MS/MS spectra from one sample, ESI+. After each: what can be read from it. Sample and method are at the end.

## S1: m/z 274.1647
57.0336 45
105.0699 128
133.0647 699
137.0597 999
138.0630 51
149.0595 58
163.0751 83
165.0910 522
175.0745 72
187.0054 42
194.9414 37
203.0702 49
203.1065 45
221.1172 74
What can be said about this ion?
The ion is C13H24NO5+. Confidence 0.99. Eluted at 7.2 min.
Peaks: 57.0336 C3H5O+; 105.0699 C8H9+; 133.0647 C9H9O+; 137.0597 C8H9O2+; 149.0595 C9H9O2+; 163.0751 C10H11O2+; 165.0910 C10H13O2+; 175.0745 C11H11O2+; 203.1065 C13H15O2+; 221.1172 C13H17O3+

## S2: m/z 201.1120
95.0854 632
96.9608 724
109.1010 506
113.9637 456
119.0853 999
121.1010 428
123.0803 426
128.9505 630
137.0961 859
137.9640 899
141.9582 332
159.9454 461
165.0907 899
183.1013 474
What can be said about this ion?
The ion is C10H17O4+. Confidence 0.99. Eluted at 7.3 min.
Peaks: 95.0854 C7H11+; 109.1010 C8H13+; 119.0853 C9H11+; 121.1010 C9H13+; 123.0803 C8H11O+; 137.0961 C9H13O+; 165.0907 C10H13O2+; 183.1013 C10H15O3+

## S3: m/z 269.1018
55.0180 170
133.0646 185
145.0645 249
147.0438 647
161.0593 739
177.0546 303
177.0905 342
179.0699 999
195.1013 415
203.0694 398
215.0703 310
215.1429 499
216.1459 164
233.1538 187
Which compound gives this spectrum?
Likely formula C13H16O6 ([M+H]+, ion C13H17O6+). Confidence 0.93. Eluted at 7.4 min.
Peaks: 55.0180 C3H3O+; 133.0646 C9H9O+; 145.0645 C10H9O+; 147.0438 C9H7O2+; 161.0593 C10H9O2+; 177.0546 C10H9O3+; 177.0905 C11H13O2+; 179.0699 C10H11O3+; 195.1013 C11H15O3+; 203.0694 C12H11O3+; 215.0703 C13H11O3+

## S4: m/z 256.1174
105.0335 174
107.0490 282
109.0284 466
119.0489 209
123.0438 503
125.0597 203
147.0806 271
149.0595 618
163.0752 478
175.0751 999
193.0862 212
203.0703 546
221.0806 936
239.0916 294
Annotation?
The ion is C12H18NO5+. Confidence 1.00. Eluted at 7.0 min.
Peaks: 105.0335 C7H5O+; 107.0490 C7H7O+; 109.0284 C6H5O2+; 119.0489 C8H7O+; 123.0438 C7H7O2+; 125.0597 C7H9O2+; 147.0806 C10H11O+; 149.0595 C9H9O2+; 163.0752 C10H11O2+; 175.0751 C11H11O2+; 193.0862 C11H13O3+; 203.0703 C12H11O3+; 221.0806 C12H13O4+; 239.0916 C12H15O5+

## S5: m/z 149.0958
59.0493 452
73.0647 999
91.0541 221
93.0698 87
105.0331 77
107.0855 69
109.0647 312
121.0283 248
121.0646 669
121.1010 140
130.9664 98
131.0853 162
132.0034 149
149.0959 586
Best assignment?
The ion is C10H13O+. Confidence 1.00. Eluted at 7.2 min.
Peaks: 59.0493 C3H7O+; 73.0647 C4H9O+; 91.0541 C7H7+; 93.0698 C7H9+; 105.0331 C7H5O+; 107.0855 C8H11+; 109.0647 C7H9O+; 121.0646 C8H9O+; 121.1010 C9H13+; 131.0853 C10H11+; 149.0959 C10H13O+ (precursor)

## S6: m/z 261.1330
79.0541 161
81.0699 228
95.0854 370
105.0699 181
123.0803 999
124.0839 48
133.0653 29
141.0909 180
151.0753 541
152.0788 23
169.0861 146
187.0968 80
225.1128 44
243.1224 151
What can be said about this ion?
The ion is C12H21O6+. Confidence 0.99. Eluted at 7.0 min.
Peaks: 79.0541 C6H7+; 81.0699 C6H9+; 95.0854 C7H11+; 105.0699 C8H9+; 123.0803 C8H11O+; 141.0909 C8H13O2+; 151.0753 C9H11O2+; 169.0861 C9H13O3+; 187.0968 C9H15O4+; 225.1128 C12H17O4+; 243.1224 C12H19O5+

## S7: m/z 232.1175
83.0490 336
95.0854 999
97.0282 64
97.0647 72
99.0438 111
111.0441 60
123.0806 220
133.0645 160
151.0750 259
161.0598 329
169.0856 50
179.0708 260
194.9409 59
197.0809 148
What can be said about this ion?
Likely formula C10H14O5 ([M+NH4]+, ion C10H18NO5+). Confidence 0.98. Eluted at 7.2 min.
Peaks: 83.0490 C5H7O+; 95.0854 C7H11+; 97.0282 C5H5O2+; 97.0647 C6H9O+; 99.0438 C5H7O2+; 111.0441 C6H7O2+; 123.0806 C8H11O+; 133.0645 C9H9O+; 151.0750 C9H11O2+; 161.0598 C10H9O2+; 169.0856 C9H13O3+; 179.0708 C10H11O3+; 197.0809 C10H13O4+

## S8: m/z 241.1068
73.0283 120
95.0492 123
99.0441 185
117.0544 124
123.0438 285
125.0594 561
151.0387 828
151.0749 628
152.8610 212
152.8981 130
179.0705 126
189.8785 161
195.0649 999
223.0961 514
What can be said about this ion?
Likely formula C12H16O5 ([M+H]+, ion C12H17O5+). Confidence 0.93. Eluted at 7.2 min.
Peaks: 73.0283 C3H5O2+; 95.0492 C6H7O+; 99.0441 C5H7O2+; 117.0544 C5H9O3+; 123.0438 C7H7O2+; 125.0594 C7H9O2+; 151.0387 C8H7O3+; 151.0749 C9H11O2+; 179.0705 C10H11O3+; 195.0649 C10H11O4+; 223.0961 C12H15O4+

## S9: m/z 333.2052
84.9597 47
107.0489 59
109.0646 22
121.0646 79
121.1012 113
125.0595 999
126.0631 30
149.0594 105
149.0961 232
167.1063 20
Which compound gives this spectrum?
The ion is C20H29O4+. Confidence 1.00. Eluted at 7.1 min.
Peaks: 107.0489 C7H7O+; 121.0646 C8H9O+; 121.1012 C9H13+; 125.0595 C7H9O2+; 149.0594 C9H9O2+; 149.0961 C10H13O+

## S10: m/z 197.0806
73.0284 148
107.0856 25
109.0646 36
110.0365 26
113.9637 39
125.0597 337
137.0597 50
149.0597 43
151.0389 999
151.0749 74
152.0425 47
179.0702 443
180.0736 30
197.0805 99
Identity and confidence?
The ion is C10H13O4+. Class: Organooxygen compounds. Confidence 1.00. Eluted at 7.3 min.
Peaks: 73.0284 C3H5O2+; 125.0597 C7H9O2+; 137.0597 C8H9O2+; 149.0597 C9H9O2+; 151.0389 C8H7O3+; 151.0749 C9H11O2+; 179.0702 C10H11O3+; 197.0805 C10H13O4+ (precursor)

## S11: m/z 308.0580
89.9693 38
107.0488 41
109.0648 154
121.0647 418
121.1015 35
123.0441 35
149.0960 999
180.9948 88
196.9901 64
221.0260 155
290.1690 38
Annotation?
C14H14NO5S+ fits the precursor and fragments; [M+H]+ of C14H13NO5S. Structure not assigned. Eluted at 7.1 min.
Peaks: 107.0488 C7H7O+; 109.0648 C7H9O+; 121.0647 C8H9O+; 180.9948 C8H5O3S+; 196.9901 C8H5O4S+; 221.0260 C11H9O3S+

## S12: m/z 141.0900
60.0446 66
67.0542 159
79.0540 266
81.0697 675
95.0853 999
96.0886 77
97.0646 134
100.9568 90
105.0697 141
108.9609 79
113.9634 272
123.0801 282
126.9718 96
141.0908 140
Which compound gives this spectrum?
The ion is C8H13O2+. Confidence 1.00. Eluted at 7.4 min.
Peaks: 67.0542 C5H7+; 79.0540 C6H7+; 81.0697 C6H9+; 95.0853 C7H11+; 97.0646 C6H9O+; 105.0697 C8H9+; 123.0801 C8H11O+; 141.0908 C8H13O2+ (precursor)

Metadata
Listed for the study as a whole: Bacteria, Fungi
Acquired on: Q Exactive Plus
Study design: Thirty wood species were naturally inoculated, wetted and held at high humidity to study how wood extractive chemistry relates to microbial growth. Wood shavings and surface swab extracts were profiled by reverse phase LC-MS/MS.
This injection: method: reverse phase LC-MS/MS, Q Exactive Plus; extract: 50% methanol soak; material: wood shavings extract
Title: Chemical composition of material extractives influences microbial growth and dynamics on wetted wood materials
